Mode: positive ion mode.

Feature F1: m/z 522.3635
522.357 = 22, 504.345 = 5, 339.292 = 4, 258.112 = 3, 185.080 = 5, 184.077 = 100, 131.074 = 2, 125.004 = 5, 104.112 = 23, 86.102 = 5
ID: The ion is C26H53NO7P+. Likely class: Glycerophospholipids. Elutes at 410 s.
Fragment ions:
- 522.357 precursor
- 504.345 C26H51NO6P+ (loss of H2O)
- 184.077 C12H10NO+

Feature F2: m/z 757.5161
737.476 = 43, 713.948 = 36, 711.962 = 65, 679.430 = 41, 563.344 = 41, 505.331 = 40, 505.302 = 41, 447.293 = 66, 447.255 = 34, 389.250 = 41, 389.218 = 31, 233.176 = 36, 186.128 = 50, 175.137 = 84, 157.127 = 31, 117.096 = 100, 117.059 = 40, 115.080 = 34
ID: C47H62FN8+ fits the precursor and fragments; [M+H]+ of C47H61FN8. Structure not assigned. Elutes at 544 s.
Fragment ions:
- 563.344 C41H43N2+
- 505.302 C35H38FN2+
- 447.293 C28H36FN4+
- 389.250 C23H29N6+
- 233.176 C13H21N4+
- 186.128 C13H16N+

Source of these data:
Source: Mus musculus
Acquired on: impact
Latitude and longitude as deposited: 32.84 N, 117.26 W
Extract: 50% methanol
Material: feces
Treatment: uninfected control
Time: day 35 post-infection
Infection phase: post
Health: healthy
Method: LC-MS C18 positive ESI, maXis Impact
Tags: Chagas, fecal, Trypanosoma cruzi
Accession: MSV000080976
